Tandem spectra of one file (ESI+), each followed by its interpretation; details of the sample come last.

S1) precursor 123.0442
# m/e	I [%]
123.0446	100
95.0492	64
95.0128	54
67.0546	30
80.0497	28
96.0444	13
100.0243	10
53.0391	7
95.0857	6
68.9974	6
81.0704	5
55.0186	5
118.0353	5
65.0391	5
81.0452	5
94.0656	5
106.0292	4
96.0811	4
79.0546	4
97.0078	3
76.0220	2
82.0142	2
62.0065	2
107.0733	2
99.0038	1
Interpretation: Ion formula C7H7O2+; adduct and structure open. tR 0.6 min.
Peaks: 123.0446 = precursor; 95.0492 = C6H7O+ (CO lost); 95.0128 = C5H3O2+ (C2H4 lost); 79.0546 = C6H7+ (CO2 lost); 68.9974 = C3HO2+ (C4H6 lost); 67.0546 = C5H7+ (C2O2 lost); 65.0391 = C5H5+ (C2H2O2 lost); 55.0186 = C3H3O+ (C4H4O lost); 53.0391 = C4H5+ (C3H2O2 lost)

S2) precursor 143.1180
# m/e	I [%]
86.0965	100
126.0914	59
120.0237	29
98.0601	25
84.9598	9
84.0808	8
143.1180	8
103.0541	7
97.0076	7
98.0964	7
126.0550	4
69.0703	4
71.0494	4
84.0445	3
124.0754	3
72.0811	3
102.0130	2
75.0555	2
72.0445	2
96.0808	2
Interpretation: C7H15N2O+; most likely C7H14N2O as [M+H]+. No structure assigned. Likely class: Carboxylic acids and derivatives. tR 0.6 min.
Peaks: 143.1180 = precursor; 126.0914 = C7H12NO+ (NH3 lost); 98.0964 = C6H12N+ (CH3NO lost); 98.0601 = C5H8NO+ (C2H7N lost); 86.0965 = C5H12N+ (C2H3NO lost); 84.0808 = C5H10N+ (C2H5NO lost); 71.0494 = C4H7O+ (C3H8N2 lost); 69.0703 = C5H9+ (C2H6N2O lost)

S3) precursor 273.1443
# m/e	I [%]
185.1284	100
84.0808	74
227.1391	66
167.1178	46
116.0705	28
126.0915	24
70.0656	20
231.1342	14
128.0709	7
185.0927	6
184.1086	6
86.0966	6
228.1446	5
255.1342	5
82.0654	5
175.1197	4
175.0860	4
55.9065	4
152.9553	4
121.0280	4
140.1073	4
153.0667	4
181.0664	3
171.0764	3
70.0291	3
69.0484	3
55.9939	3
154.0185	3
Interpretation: C12H21N2O5+; most likely C12H20N2O5 as [M+H]+. No structure assigned. tR 0.6 min.
Chance of each structure for C12H20N2O5 [M+H]+: 2-acetamido-6-(4-hydroxy-2-oxopyrrolidin-1-yl)hexanoic acid, CC(=O)NC(CCCCN1CC(O)CC1=O)C(=O)O: 0.50; not listed: 0.50
Peaks: 255.1342 = C12H19N2O4+ (H2O lost); 231.1342 = C10H19N2O4+ (C2H2O lost); 227.1391 = C11H19N2O3+ (CH2O2 lost); 185.1284 = C9H17N2O2+ (C3H4O3 lost); 185.0927 = C8H13N2O3+ (C4H8O2 lost); 167.1178 = C9H15N2O+; 128.0709 = C6H10NO2+; 126.0915 = C7H12NO+; 116.0705 = C5H10NO2+; 86.0966 = C5H12N+; 84.0808 = C5H10N+; 82.0654 = C5H8N+; 70.0656 = C4H8N+

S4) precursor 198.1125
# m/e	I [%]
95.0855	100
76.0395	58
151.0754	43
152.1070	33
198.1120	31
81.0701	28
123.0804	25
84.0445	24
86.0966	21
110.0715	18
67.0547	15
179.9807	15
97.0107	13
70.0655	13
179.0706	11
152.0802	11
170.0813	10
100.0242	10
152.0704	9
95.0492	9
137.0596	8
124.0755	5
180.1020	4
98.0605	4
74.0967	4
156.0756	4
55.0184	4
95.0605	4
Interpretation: C10H16NO3+; most likely C10H15NO3 as [M+H]+. No structure assigned. tR 0.7 min.
Chance of each structure for C10H15NO3 [M+H]+: Octadienoylglycine, CCCC=CCCC(=O)N=CC(=O)O: 0.37; not listed: 0.63
Peaks: 198.1120 = precursor; 180.1020 = C10H14NO2+ (H2O lost); 170.0813 = C8H12NO3+ (C2H4 lost); 152.1070 = C9H14NO+ (CH2O2 lost); 152.0704 = C8H10NO2+ (C2H6O lost); 151.0754 = C9H11O2+ (CH5NO lost); 137.0596 = C8H9O2+ (C2H7NO lost); 124.0755 = C7H10NO+ (C3H6O2 lost); 123.0804 = C8H11O+ (C2H5NO2 lost); 98.0605 = C5H8NO+; 95.0855 = C7H11+; 95.0492 = C6H7O+; 86.0966 = C5H12N+; 84.0445 = C4H6NO+; 81.0701 = C6H9+; 76.0395 = C2H6NO2+; 74.0967 = C4H12N+; 70.0655 = C4H8N+; 67.0547 = C5H7+

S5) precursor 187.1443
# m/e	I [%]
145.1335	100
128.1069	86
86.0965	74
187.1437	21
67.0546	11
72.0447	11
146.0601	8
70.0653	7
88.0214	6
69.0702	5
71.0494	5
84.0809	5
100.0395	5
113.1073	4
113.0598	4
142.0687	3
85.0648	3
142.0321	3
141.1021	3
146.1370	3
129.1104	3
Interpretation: Neutral formula C9H18N2O2 ([M+H]+); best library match N-(5-acetamidopentyl)acetamide, SMILES CC(=O)NCCCCCNC(C)=O. tR 0.7 min.
Peaks: 187.1437 = precursor; 145.1335 = C7H17N2O+ (C2H2O lost); 128.1069 = C7H14NO+ from *CCCCCNC(C)=O; 86.0965 = C5H12N+; 72.0447 = C3H6NO+; 69.0702 = C5H9+

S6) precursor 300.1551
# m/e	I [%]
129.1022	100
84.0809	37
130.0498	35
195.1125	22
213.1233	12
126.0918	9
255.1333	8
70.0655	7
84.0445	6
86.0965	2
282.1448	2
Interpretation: Ion formula C13H22N3O5+; adduct and structure open. tR 0.7 min.
Chance of each structure: CC(=O)NC(CCC(=O)NC1CCCCNC1=O)C(=O)O as [M+H]+ (in silico): 0.19; CC(=O)NC(CCC(=O)O)C(=O)NC(CCCCN)C(=O)O as [M+H-H2O]+: 0.10; not listed: 0.71
Peaks: 255.1333 = C12H19N2O4+ (CH3NO lost); 213.1233 = C10H17N2O3+ (C3H5NO2 lost); 195.1125 = C10H15N2O2+; 130.0498 = C5H8NO3+; 129.1022 = C6H13N2O+; 126.0918 = C7H12NO+; 84.0809 = C5H10N+; 84.0445 = C4H6NO+; 70.0655 = C4H8N+

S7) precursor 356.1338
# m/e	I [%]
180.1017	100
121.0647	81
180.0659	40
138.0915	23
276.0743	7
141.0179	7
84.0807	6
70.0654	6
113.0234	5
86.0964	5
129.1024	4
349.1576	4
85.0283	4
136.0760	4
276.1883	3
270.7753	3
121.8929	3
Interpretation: C16H22NO8+; most likely C16H21NO8 as [M+H]+. No structure assigned. tR 0.7 min.
Chance of each structure for C16H21NO8 [M+H]+: CC(=O)NCCc1ccc(OC2OC(C(=O)O)C(O)C(O)C2O)cc1 (in silico): 0.21; not listed: 0.79
Peaks: 180.1017 = C10H14NO2+; 180.0659 = C9H10NO3+; 141.0179 = C6H5O4+; 138.0915 = C8H12NO+; 121.0647 = C8H9O+; 113.0234 = C5H5O3+; 86.0964 = C5H12N+; 84.0807 = C5H10N+; 70.0654 = C4H8N+

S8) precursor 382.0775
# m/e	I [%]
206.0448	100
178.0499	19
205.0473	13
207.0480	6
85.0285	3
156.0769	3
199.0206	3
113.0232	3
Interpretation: C16H16NO10+; most likely C16H15NO10 as [M+H]+. No structure assigned. tR 0.7 min.
Peaks: 206.0448 = C10H8NO4+; 178.0499 = C9H8NO3+

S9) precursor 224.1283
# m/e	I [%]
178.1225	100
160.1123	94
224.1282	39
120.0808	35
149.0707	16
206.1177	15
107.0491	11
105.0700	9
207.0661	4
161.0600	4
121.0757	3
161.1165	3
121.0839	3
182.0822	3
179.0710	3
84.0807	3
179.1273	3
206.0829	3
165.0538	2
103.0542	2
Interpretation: Ion formula C12H18NO3+; adduct and structure open. tR 0.7 min.
Peaks: 224.1282 = precursor; 206.1177 = C12H16NO2+ (H2O lost); 178.1225 = C11H16NO+ (CH2O2 lost); 160.1123 = C11H14N+ (CH2O2 + H2O lost); 120.0808 = C8H10N+; 107.0491 = C7H7O+; 105.0700 = C8H9+

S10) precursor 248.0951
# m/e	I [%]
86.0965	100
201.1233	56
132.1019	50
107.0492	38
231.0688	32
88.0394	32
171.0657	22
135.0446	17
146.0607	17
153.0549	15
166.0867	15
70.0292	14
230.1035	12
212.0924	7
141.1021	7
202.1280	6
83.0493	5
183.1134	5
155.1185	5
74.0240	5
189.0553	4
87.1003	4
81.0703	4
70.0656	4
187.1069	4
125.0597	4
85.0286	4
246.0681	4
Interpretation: Ion formula C10H18NO4S+; adduct and structure open. tR 0.7 min.
Peaks: 231.0688 = C10H15O4S+ (NH3 lost); 212.0924 = C10H14NO4+ (H4S lost); 171.0657 = C8H11O4+ (C2H7NS lost); 166.0867 = C9H12NO2+ (CH6O2S lost); 153.0549 = C8H9O3+ (C2H9NOS lost); 135.0446 = C8H7O2+; 107.0492 = C7H7O+; 83.0493 = C5H7O+

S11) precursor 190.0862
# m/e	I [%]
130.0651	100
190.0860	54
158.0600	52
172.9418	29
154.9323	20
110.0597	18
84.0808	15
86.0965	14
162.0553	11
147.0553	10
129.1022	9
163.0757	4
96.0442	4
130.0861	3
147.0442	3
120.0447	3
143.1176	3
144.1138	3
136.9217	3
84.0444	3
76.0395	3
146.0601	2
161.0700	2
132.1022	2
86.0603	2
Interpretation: C11H12NO2+; most likely C11H11NO2 as [M+H]+. No structure assigned. tR 0.7 min.
Peaks: 190.0860 = precursor; 163.0757 = C10H11O2+ (HCN lost); 162.0553 = C9H8NO2+ (C2H4 lost); 158.0600 = C10H8NO+ (CH4O lost); 130.0651 = C9H8N+ (C2H4O2 lost); 110.0597 = C6H8NO+ (C5H4O lost)

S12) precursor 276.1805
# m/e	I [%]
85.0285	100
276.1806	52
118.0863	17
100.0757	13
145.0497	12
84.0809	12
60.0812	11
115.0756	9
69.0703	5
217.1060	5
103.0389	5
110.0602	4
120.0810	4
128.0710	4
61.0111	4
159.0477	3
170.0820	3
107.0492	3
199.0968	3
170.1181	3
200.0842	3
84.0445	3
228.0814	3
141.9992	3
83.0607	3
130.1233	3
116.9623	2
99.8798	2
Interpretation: [M+H]+ of CAR 6:0;O, C13H25NO5 (rule-based lipid annotation). tR 0.8 min.
Peaks: 276.1806 = precursor; 145.0497 = C6H9O4+; 128.0710 = C6H10NO2+; 120.0810 = C8H10N+; 118.0863 = C5H12NO2+; 115.0756 = C6H11O2+; 110.0602 = C6H8NO+; 103.0389 = C4H7O3+; 100.0757 = C5H10NO+; 85.0285 = C4H5O2+; 84.0809 = C5H10N+; 69.0703 = C5H9+; 60.0812 = C3H10N+

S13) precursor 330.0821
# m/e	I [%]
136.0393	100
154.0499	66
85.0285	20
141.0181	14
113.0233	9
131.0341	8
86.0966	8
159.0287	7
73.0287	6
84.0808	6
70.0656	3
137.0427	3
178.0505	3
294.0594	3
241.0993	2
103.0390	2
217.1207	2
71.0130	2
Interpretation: Ion formula C13H16NO9+; adduct and structure open. tR 0.8 min.
Peaks: 159.0287 = C6H7O5+; 154.0499 = C7H8NO3+; 141.0181 = C6H5O4+; 136.0393 = C7H6NO2+; 131.0341 = C5H7O4+; 113.0233 = C5H5O3+; 86.0966 = C5H12N+; 85.0285 = C4H5O2+; 84.0808 = C5H10N+; 73.0287 = C3H5O2+

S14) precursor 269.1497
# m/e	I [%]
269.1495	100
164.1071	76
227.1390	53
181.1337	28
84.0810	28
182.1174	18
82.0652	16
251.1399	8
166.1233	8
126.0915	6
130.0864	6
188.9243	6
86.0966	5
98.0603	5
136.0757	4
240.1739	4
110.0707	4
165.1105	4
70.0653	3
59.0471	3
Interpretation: C13H21N2O4+; most likely C13H20N2O4 as [M+H]+. No structure assigned. Likely class: Carboxylic acids and derivatives. tR 0.8 min.
Chance of each structure for C13H20N2O4 [M+H]+: C#CCCC(=O)NCCCCC(NC(C)=O)C(=O)O (in silico): 0.13; CC(=O)NC(CCCCNCc1ccco1)C(=O)O: 0.13; not listed: 0.74
Peaks: 269.1495 = precursor; 251.1399 = C13H19N2O3+ (H2O lost); 227.1390 = C11H19N2O3+ (C2H2O lost); 182.1174 = C10H16NO2+ (C3H5NO2 lost); 181.1337 = C10H17N2O+ (C3H4O3 lost); 166.1233 = C10H16NO+; 164.1071 = C10H14NO+; 136.0757 = C8H10NO+; 130.0864 = C6H12NO2+; 126.0915 = C7H12NO+; 98.0603 = C5H8NO+; 86.0966 = C5H12N+; 84.0810 = C5H10N+; 82.0652 = C5H8N+; 70.0653 = C4H8N+

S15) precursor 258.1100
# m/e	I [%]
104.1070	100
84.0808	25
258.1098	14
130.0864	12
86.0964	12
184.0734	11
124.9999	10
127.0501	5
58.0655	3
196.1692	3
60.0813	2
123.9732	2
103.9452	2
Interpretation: Tentative: Glycero-3-phosphocholine (C8H20NO6P, [M+H]+), C[N+](C)(C)CCOP(=O)([O-])OCC(O)CO, or a close isomer. tR 0.8 min.
Peaks: 258.1098 = precursor; 184.0734 = C5H15NO4P+ (C3H6O2 lost); 124.9999 = C2H6O4P+; 104.1070 = C5H14NO+; 86.0964 = C5H12N+; 60.0813 = C3H10N+

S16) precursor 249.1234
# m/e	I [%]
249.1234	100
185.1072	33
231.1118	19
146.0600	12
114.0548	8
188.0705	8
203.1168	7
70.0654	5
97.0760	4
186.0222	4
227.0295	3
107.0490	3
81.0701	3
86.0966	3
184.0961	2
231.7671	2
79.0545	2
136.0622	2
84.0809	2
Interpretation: Ion formula C13H17N2O3+; adduct and structure open. tR 0.8 min.
Peaks: 249.1234 = precursor; 231.1118 = C13H15N2O2+ (H2O lost); 188.0705 = C11H10NO2+ (C2H7NO lost); 185.1072 = C12H13N2+ (CH2O2 + H2O lost); 184.0961 = C9H14NO3+ (C4H3N lost); 146.0600 = C9H8NO+; 114.0548 = C5H8NO2+; 107.0490 = C7H7O+; 97.0760 = C5H9N2+; 86.0966 = C5H12N+; 84.0809 = C5H10N+; 81.0701 = C6H9+; 79.0545 = C6H7+; 70.0654 = C4H8N+

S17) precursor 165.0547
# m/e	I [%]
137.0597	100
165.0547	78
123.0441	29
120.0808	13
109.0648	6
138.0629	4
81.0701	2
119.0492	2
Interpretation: Formula only (level 4): ion C9H9O3+; adduct uncertain. tR 0.9 min.
Peaks: 165.0547 = precursor; 137.0597 = C8H9O2+ (CO lost); 123.0441 = C7H7O2+ (C2H2O lost); 109.0648 = C7H9O+ (C2O2 lost)

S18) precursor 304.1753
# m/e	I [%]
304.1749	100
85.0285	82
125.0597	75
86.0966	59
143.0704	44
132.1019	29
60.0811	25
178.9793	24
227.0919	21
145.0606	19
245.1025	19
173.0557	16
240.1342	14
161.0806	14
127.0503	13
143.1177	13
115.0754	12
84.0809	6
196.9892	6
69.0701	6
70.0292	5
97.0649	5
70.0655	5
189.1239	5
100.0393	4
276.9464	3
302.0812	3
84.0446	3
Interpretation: acylcarnitine; CAR 7:1;O2; C14H25NO6; [M+H]+. tR 0.9 min.
Peaks: 304.1749 = precursor; 245.1025 = C11H17O6+ (C3H9N lost); 227.0919 = C11H15O5+ (C3H11NO lost); 161.0806 = C7H13O4+; 143.0704 = C7H11O3+; 132.1019 = C6H14NO2+; 125.0597 = C7H9O2+; 115.0754 = C6H11O2+; 100.0393 = C4H6NO2+; 97.0649 = C6H9O+; 86.0966 = C5H12N+; 85.0285 = C4H5O2+; 84.0809 = C5H10N+; 70.0655 = C4H8N+; 70.0292 = C3H4NO+; 69.0701 = C5H9+; 60.0811 = C3H10N+

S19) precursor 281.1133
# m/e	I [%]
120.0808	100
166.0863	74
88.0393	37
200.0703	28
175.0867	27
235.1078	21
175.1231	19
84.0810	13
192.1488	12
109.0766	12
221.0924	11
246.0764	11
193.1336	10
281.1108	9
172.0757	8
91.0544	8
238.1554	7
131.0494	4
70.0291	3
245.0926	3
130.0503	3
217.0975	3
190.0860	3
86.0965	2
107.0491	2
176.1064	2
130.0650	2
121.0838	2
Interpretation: [M+H]+, C13H16N2O5, NC(CC(=O)O)C(O)=NC(Cc1ccccc1)C(=O)O, Asp-Phe [level 2]. tR 0.9 min.
Peaks: 281.1108 = precursor; 246.0764 = C13H12NO4+ (H2O + NH3 lost); 245.0926 = C13H13N2O3+ (2 H2O lost); 235.1078 = C12H15N2O3+ (CH2O2 lost); 221.0924 = C11H13N2O3+ from *C(N)C(O)=NC(Cc1ccccc1)C(=O)O; 217.0975 = C12H13N2O2+ (CH2O2 + H2O lost); 200.0703 = C12H10NO2+ (CH7NO3 lost); 190.0860 = C11H12NO2+ (C2H5NO3 lost); 175.0867 = C10H11N2O+; 172.0757 = C11H10NO+; 166.0863 = C9H12NO2+; 131.0494 = C9H7O+; 130.0650 = C9H8N+; 120.0808 = C8H10N+ phenylalanine immonium; 91.0544 = C7H7+ benzyl/tropylium; 88.0393 = C3H6NO2+; 70.0291 = C3H4NO+

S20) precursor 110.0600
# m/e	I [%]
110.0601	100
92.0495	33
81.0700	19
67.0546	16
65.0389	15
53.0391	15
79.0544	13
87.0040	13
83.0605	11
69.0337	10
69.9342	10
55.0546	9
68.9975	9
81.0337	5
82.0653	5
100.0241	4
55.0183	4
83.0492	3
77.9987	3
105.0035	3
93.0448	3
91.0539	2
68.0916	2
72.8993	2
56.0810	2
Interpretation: Ion formula C6H8NO+; adduct and structure open. tR 1.0 min.
Peaks: 110.0601 = precursor; 92.0495 = C6H6N+ (H2O lost); 83.0492 = C5H7O+ (HCN lost); 82.0653 = C5H8N+ (CO lost); 81.0337 = C5H5O+ (CH3N lost); 69.0337 = C4H5O+ (C2H3N lost); 67.0546 = C5H7+ (HNCO lost); 65.0389 = C5H5+ (CH3NO lost); 55.0546 = C4H7+ (C2HNO lost); 55.0183 = C3H3O+ (C3H5N lost); 53.0391 = C4H5+ (C2H3NO lost)

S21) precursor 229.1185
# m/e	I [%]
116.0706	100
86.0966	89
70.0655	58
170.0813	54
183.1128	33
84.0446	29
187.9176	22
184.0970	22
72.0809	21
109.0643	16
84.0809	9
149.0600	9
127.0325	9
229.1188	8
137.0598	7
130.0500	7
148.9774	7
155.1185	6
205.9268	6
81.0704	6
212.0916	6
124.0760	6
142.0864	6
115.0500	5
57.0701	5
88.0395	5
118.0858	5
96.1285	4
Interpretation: C10H17N2O4+; most likely C10H16N2O4 as [M+H]+. No structure assigned. tR 1.0 min.
Peaks: 229.1188 = precursor; 212.0916 = C10H14NO4+ (NH3 lost); 184.0970 = C9H14NO3+ (CH3NO lost); 183.1128 = C9H15N2O2+ (CH2O2 lost); 170.0813 = C8H12NO3+ (C2H5NO lost); 155.1185 = C8H15N2O+ (C2H2O3 lost); 149.0600 = C9H9O2+ (CH8N2O2 lost); 142.0864 = C7H12NO2+ (C3H5NO2 lost); 137.0598 = C8H9O2+ (C2H8N2O2 lost); 130.0500 = C5H8NO3+ (C5H9NO lost); 124.0760 = C7H10NO+; 118.0858 = C5H12NO2+; 116.0706 = C5H10NO2+; 115.0500 = C4H7N2O2+; 109.0643 = C7H9O+; 88.0395 = C3H6NO2+; 86.0966 = C5H12N+; 84.0809 = C5H10N+; 84.0446 = C4H6NO+; 81.0704 = C6H9+; 72.0809 = C4H10N+; 70.0655 = C4H8N+; 57.0701 = C4H9+

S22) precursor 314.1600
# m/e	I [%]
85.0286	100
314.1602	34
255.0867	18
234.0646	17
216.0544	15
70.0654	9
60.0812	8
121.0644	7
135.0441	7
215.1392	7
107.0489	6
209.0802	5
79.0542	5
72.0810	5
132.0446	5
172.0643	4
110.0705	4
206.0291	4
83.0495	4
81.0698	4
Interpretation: Ion formula C15H24NO6+; adduct and structure open. tR 1.0 min.
Peaks: 314.1602 = precursor; 255.0867 = C12H15O6+ (C3H9N lost); 209.0802 = C11H13O4+; 135.0441 = C8H7O2+; 132.0446 = C8H6NO+; 121.0644 = C8H9O+; 107.0489 = C7H7O+; 85.0286 = C4H5O2+; 79.0542 = C6H7+; 72.0810 = C4H10N+; 70.0654 = C4H8N+; 60.0812 = C3H10N+

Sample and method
Organism: Mus musculus
MS platform: Q Exactive
Run details: sex: female; method: C18 reverse phase, positive ESI, Q Exactive; extract: methanol-water (1:1); material: kidney
Study: ABX 3D Mouse Plates 17-21
Keywords: Antibiotics, mouse models
